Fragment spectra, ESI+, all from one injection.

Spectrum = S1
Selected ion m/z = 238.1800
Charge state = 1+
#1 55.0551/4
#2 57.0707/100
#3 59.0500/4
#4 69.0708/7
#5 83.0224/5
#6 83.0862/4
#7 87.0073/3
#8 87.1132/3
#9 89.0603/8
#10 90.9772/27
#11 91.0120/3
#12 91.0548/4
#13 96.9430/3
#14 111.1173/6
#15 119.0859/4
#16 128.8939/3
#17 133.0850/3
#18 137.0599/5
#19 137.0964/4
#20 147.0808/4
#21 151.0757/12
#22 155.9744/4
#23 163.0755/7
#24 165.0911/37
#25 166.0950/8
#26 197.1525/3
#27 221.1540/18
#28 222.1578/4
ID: Ion C14H24NO2+, likely [M+NH4]+ of C14H20O2; structure open. Eluted at 5.3 min.
Structure candidates for C14H20O2 [M+NH4]+, most likely first: 0.34 2,2,5,7,8-Pentamethyl-6-chromanol, Cc1c(C)c2c(c(C)c1O)CCC(C)(C)O2; 0.15 2,6-Di-tert-butyl-1,4-benzoquinone, CC(C)(C)C1=CC(=O)C=C(C(C)(C)C)C1=O; 0.09 CC(C)(C)C1=CC(=O)C(C(C)(C)C)=CC1=O; 0.04 3,5-Di-tert-butyl-o-benzoquinone, CC(C)(C)C1=CC(=O)C(=O)C(C(C)(C)C)=C1; 0.38 none of these
Assigned peaks: 55.0551 C4H7+; 57.0707 C4H9+; 59.0500 C3H7O+; 69.0708 C5H9+; 83.0862 C6H11+; 91.0548 C7H7+; 111.1173 C8H15+; 137.0599 C8H9O2+; 151.0757 C9H11O2+ (loss of C5H13N); 165.0911 C10H13O2+ (loss of C4H11N); 221.1540 C14H21O2+ (loss of NH3)

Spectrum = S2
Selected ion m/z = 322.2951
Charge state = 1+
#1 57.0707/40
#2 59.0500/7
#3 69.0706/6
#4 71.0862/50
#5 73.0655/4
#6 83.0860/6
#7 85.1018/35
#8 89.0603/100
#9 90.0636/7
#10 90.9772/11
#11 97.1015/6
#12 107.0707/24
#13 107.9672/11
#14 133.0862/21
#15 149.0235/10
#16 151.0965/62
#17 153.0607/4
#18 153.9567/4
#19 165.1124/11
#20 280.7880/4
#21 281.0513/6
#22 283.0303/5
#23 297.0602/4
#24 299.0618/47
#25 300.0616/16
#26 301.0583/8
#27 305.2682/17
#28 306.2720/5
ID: Ion C17H40NO4+, likely [M+NH4]+ of C17H36O4; structure open. Eluted at 5.7 min.
Structure candidates for C17H36O4 [M+NH4]+, most likely first: 0.49 2-[2-(2-undecoxyethoxy)ethoxy]ethanol, CCCCCCCCCCCOCCOCCOCCO; 0.06 2-[2-[2-(8-methyldecoxy)ethoxy]ethoxy]ethanol, CCC(C)CCCCCCCOCCOCCOCCO; 0.05 2-[2-[2-(9-methyldecoxy)ethoxy]ethoxy]ethanol, CC(C)CCCCCCCCOCCOCCOCCO; 0.40 none of these
Assigned peaks: 57.0707 C4H9+; 59.0500 C3H7O+; 69.0706 C5H9+; 71.0862 C5H11+; 83.0860 C6H11+; 85.1018 C6H13+; 97.1015 C7H13+; 107.0707 C4H11O3+; 151.0965 C6H15O4+; 165.1124 C7H17O4+

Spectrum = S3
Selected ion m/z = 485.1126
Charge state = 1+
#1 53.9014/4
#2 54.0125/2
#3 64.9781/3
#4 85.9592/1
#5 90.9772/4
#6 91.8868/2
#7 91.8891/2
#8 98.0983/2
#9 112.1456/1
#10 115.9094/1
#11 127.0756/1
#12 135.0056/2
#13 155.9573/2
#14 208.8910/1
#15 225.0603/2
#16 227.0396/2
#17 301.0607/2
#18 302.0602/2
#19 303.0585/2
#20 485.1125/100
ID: The ion is C23H21F3N2NaO3S+. This ion alone may not settle the call. Eluted at 6.4 min.
Assigned peaks: 127.0756 C7H11O2+; 155.9573 C2F2NO3S+; 227.0396 C11H6F2N2Na+; 485.1125 C23H21F3N2NaO3S+ (precursor)

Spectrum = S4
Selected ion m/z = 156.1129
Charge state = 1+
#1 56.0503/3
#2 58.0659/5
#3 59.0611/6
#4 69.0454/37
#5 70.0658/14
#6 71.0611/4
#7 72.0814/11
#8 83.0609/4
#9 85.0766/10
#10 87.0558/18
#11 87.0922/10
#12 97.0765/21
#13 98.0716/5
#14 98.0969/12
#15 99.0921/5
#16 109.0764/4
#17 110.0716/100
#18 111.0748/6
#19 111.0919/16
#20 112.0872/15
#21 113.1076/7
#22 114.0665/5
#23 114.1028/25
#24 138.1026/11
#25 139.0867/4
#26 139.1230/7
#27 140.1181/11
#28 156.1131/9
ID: The ion is C7H14N3O+. Eluted at 7.7 min.
Assigned peaks: 58.0659 C3H8N+ (loss of C4H6N2O); 59.0611 C2H7N2+ (loss of C5H7NO); 69.0454 C3H5N2+ (loss of C4H9NO); 70.0658 C4H8N+ (loss of C3H6N2O); 71.0611 C3H7N2+ (loss of C4H7NO); 72.0814 C4H10N+ (loss of C3H4N2O); 83.0609 C4H7N2+ (loss of C3H7NO); 85.0766 C4H9N2+ (loss of C3H5NO); 87.0558 C3H7N2O+ (loss of C4H7N); 87.0922 C4H11N2+ (loss of C3H3NO); 97.0765 C5H9N2+ (loss of C2H5NO); 98.0716 C4H8N3+ (loss of C3H6O); 98.0969 C6H12N+ (loss of CH2N2O); 99.0921 C5H11N2+ (loss of C2H3NO); 110.0716 C5H8N3+ (loss of C2H6O); 111.0919 C6H11N2+ (loss of CH3NO); 112.0872 C5H10N3+ (loss of C2H4O); 113.1076 C6H13N2+ (loss of HNCO); 114.0665 C4H8N3O+ (loss of C3H6); 114.1028 C5H12N3+ (loss of C2H2O); 138.1026 C7H12N3+ (loss of H2O); 156.1131 C7H14N3O+ (precursor)

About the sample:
Instrument: Q Exactive
Study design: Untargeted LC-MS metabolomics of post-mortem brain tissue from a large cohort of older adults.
Run type: blank
Project: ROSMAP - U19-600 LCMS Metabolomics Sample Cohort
Tags: brain
